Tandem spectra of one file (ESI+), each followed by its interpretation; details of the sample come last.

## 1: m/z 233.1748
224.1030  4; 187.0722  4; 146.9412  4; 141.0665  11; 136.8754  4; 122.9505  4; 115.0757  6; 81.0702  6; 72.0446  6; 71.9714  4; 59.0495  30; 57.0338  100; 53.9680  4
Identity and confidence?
The ion is C12H25O4+. Estimated probability 0.98. RT = 717 s Energy setting: 35.
Chance of each structure: C=CCOCC(C)OCC(C)OCC(C)O as [M+H]+: 5% | Tetrapropylene glycol, CC(O)COC(C)COC(C)COC(C)CO as [M+H-H2O]+: 5% | other: 90%

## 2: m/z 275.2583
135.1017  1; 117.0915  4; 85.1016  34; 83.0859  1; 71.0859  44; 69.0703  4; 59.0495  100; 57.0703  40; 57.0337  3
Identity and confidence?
Likely formula C16H34O3 ([M+H]+, ion C16H35O3+). Estimated probability 0.99. RT = 718 s Energy setting: 35.
Chance of each structure for C16H34O3 [M+H]+: 1-(1-decoxypropan-2-yloxy)propan-2-ol, CCCCCCCCCCOCC(C)OCC(C)O: 11% | CC(C)CCCC(C)CCOCC(C)OCC(C)O (in silico): 8% | other: 81%

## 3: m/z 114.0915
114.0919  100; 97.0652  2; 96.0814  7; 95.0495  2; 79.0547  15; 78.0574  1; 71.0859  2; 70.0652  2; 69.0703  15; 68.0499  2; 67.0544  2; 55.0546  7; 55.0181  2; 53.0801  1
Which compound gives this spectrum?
The ion is C6H12NO+. Estimated probability 1.00. RT = 718 s Energy setting: 35.

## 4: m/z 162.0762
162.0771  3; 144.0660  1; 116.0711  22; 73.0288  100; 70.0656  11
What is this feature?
The ion is C6H12NO4+. Estimated probability 0.99. RT = 718 s Energy setting: 35.

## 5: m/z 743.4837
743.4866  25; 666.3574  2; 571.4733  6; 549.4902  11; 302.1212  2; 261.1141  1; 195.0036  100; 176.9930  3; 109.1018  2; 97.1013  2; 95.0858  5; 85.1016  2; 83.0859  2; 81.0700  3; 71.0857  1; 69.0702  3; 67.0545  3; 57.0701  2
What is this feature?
Likely formula C38H73O10P ([M+Na]+, ion C38H73NaO10P+). Class: Glycerophospholipids. Estimated probability 0.99. RT = 718 s Energy setting: 35.

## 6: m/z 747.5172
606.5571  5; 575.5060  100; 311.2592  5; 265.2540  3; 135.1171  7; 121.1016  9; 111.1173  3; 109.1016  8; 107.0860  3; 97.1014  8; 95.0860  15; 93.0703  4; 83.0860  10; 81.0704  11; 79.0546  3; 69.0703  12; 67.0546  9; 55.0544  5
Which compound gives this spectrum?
Ion formula probably C40H76O10P+. RT = 719 s Energy setting: 35.

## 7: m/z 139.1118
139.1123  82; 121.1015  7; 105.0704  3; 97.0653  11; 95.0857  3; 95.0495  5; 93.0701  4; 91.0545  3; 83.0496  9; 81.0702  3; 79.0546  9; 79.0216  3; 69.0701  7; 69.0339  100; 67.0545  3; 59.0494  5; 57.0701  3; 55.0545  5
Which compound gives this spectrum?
Level 2: Isophorone | C9H14O | [M+H]+ | CC1=CC(=O)CC(C)(C)C1 Isomers are not excluded. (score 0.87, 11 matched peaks). RT = 720 s Energy setting: 35.

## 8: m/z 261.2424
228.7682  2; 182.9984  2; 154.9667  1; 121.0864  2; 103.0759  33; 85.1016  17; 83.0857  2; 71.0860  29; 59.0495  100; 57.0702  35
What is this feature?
Likely formula C15H32O3 ([M+H]+, ion C15H33O3+). Class: Organooxygen compounds. Estimated probability 0.97. RT = 720 s Energy setting: 35.
Chance of each structure for C15H32O3 [M+H]+: 1-[2-(2-methoxyethoxy)ethoxy]decane, CCCCCCCCCCOCCOCCOC: 45% | other: 55%

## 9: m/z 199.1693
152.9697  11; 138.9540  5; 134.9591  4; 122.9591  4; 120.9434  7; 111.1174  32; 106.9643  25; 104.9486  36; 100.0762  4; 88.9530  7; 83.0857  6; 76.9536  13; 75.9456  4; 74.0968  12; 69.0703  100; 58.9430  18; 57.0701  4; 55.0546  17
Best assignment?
The ion is C12H23O2+. Estimated probability 1.00. RT = 720 s Energy setting: 35.

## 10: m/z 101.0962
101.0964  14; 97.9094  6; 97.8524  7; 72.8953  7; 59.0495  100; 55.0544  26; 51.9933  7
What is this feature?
Likely formula C6H12O ([M+H]+, ion C6H13O+). Class: Organooxygen compounds. Estimated probability 0.95. RT = 721 s Energy setting: 35.
Chance of each structure for C6H12O [M+H]+: Methyl isobutyl ketone, CC(=O)CC(C)C: 46% | 1-methoxy-1,2-dimethylcyclopropane, COC1(C)CC1C: 13% | 2-methylpent-2-en-3-ol, CCC(O)=C(C)C: 7% | other: 34%

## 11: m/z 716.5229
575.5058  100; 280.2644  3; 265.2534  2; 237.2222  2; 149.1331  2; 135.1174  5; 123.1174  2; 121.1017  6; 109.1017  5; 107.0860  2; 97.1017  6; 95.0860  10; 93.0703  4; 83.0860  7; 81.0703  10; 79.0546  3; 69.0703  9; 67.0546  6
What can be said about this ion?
phosphatidylethanolamine; PE 34:2; C39H74NO8P; [M+H]+. RT = 721 s Energy setting: 35.

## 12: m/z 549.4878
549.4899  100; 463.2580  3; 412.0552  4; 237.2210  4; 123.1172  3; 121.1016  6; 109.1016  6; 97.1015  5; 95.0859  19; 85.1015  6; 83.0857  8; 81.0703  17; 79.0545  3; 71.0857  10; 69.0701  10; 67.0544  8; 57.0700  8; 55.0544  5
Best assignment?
The ion is C35H65O4+. Class: Glycerolipids. Estimated probability 1.00. RT = 722 s Energy setting: 35.

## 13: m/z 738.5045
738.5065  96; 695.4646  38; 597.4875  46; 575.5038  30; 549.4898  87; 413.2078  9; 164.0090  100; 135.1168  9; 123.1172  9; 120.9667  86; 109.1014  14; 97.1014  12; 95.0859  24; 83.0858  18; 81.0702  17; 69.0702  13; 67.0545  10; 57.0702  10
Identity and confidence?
Likely formula C39H74NO8P ([M+Na]+, ion C39H74NNaO8P+). Class: Glycerophospholipids. Estimated probability 0.92. RT = 722 s Energy setting: 35.

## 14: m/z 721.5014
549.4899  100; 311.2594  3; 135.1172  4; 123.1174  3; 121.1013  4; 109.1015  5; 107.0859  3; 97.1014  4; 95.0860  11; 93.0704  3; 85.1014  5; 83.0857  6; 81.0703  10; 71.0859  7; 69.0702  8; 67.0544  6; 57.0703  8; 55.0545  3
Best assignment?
Likely formula C38H73O10P ([M+H]+, ion C38H74O10P+). Class: Glycerophospholipids. Estimated probability 0.97. RT = 722 s Energy setting: 35.

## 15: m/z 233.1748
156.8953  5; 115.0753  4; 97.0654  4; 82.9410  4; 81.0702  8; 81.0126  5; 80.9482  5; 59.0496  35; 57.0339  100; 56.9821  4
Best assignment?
The ion is C12H25O4+. Estimated probability 0.98. RT = 722 s Energy setting: 35.
Chance of each structure: C=CCOCC(C)OCC(C)OCC(C)O as [M+H]+: 5% | Tetrapropylene glycol, CC(O)COC(C)COC(C)COC(C)CO as [M+H-H2O]+: 5% | other: 90%

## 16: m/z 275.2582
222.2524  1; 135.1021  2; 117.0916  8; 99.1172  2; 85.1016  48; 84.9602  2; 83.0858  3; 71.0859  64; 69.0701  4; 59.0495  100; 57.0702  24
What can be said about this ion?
Likely formula C16H34O3 ([M+H]+, ion C16H35O3+). Estimated probability 0.99. RT = 723 s Energy setting: 35.
Chance of each structure for C16H34O3 [M+H]+: 1-(1-decoxypropan-2-yloxy)propan-2-ol, CCCCCCCCCCOCC(C)OCC(C)O: 11% | CC(C)CCCC(C)CCOCC(C)OCC(C)O (in silico): 8% | other: 81%

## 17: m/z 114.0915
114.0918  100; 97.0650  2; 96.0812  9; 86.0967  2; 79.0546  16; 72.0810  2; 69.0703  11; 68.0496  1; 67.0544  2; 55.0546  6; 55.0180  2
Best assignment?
The ion is C6H12NO+. Estimated probability 1.00. RT = 723 s Energy setting: 35.

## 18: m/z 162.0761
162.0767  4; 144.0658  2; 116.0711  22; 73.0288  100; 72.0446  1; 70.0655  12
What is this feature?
The ion is C6H12NO4+. Estimated probability 0.99. RT = 723 s Energy setting: 35.

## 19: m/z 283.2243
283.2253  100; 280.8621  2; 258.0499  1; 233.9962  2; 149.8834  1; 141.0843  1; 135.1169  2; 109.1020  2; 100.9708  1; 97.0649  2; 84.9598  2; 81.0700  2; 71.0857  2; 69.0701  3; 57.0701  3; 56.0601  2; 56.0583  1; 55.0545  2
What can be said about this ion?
Likely formula C15H32O3 ([M+Na]+, ion C15H32NaO3+). Class: Organooxygen compounds. Another ion of the same compound would help confirm this. Estimated probability 0.90. RT = 724 s Energy setting: 35.

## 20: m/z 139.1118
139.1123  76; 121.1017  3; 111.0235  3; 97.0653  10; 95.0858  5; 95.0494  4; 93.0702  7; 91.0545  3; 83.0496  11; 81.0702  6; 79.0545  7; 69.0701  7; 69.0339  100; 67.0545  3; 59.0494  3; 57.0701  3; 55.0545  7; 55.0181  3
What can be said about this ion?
[M+H]+ of C9H14O. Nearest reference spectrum Isophorone, C1=C(C)CC(C)(C)CC1=O; the fit is partial, so an isomer is as likely. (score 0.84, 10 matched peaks). RT = 725 s Energy setting: 35.

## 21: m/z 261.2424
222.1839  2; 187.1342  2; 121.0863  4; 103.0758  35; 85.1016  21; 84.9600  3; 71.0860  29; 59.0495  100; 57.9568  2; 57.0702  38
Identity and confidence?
Likely formula C15H32O3 ([M+H]+, ion C15H33O3+). Class: Organooxygen compounds. Estimated probability 0.97. RT = 725 s Energy setting: 35.
Chance of each structure for C15H32O3 [M+H]+: 1-[2-(2-methoxyethoxy)ethoxy]decane, CCCCCCCCCCOCCOCCOC: 45% | other: 55%

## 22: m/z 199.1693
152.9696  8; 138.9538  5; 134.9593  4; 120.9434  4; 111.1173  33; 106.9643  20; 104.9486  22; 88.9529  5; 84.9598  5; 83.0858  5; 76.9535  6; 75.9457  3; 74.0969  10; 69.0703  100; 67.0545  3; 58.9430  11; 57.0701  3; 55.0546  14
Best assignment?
The ion is C12H23O2+. Estimated probability 1.00. RT = 725 s Energy setting: 35.

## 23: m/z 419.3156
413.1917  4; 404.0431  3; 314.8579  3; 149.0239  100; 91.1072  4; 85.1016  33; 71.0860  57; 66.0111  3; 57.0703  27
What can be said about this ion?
Formula only (level 4): C26H42O4, [M+H]+. RT = 726 s Energy setting: 35.

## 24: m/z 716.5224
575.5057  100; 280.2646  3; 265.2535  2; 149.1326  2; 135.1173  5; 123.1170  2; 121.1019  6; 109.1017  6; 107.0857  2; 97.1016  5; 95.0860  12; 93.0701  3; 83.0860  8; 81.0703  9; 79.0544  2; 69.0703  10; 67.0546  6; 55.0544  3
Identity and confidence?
Lipid: PE 34:2 (C39H74NO8P, [M+H]+). RT = 727 s Energy setting: 35.

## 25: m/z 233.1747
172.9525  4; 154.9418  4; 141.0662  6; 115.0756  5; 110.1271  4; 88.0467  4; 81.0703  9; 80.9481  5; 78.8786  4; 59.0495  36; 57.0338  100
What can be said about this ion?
The ion is C12H25O4+. Estimated probability 0.98. RT = 727 s Energy setting: 35.
Chance of each structure: C=CCOCC(C)OCC(C)OCC(C)O as [M+H]+: 5% | Tetrapropylene glycol, CC(O)COC(C)COC(C)COC(C)CO as [M+H-H2O]+: 5% | other: 90%

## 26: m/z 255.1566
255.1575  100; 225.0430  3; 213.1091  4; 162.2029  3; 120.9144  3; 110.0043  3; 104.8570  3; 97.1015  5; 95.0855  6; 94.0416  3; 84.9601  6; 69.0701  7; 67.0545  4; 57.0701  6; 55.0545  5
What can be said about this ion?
The ion is C12H24NaO4+. Another ion of the same compound would help confirm this. Estimated probability 0.96. RT = 727 s Energy setting: 35.

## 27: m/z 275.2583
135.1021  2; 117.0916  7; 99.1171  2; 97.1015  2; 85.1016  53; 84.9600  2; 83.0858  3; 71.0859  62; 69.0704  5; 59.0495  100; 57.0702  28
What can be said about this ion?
Likely formula C16H34O3 ([M+H]+, ion C16H35O3+). Estimated probability 0.99. RT = 728 s Energy setting: 35.
Chance of each structure for C16H34O3 [M+H]+: 1-(1-decoxypropan-2-yloxy)propan-2-ol, CCCCCCCCCCOCC(C)OCC(C)O: 11% | CC(C)CCCC(C)CCOCC(C)OCC(C)O (in silico): 8% | other: 81%

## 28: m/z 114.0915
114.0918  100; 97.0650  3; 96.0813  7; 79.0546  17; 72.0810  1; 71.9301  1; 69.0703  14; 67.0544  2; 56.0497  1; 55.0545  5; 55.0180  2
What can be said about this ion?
The ion is C6H12NO+. Estimated probability 1.00. RT = 728 s Energy setting: 35.

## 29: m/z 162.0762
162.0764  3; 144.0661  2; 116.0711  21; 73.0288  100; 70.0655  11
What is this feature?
The ion is C6H12NO4+. Estimated probability 0.99. RT = 729 s Energy setting: 35.

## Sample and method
Organism or sample type: Vibrio cholerae
Mass spectrometer: Thermo Fusion Orbitrap
Study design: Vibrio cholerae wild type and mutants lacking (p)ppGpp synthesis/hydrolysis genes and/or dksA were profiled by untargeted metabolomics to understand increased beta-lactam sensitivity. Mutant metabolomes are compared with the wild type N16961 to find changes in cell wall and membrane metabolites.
Sample metadata: strain: N16961 background; material: bacterial cells; method: rp pos; sample source: Bacterial origin; factor: mutanat
Study: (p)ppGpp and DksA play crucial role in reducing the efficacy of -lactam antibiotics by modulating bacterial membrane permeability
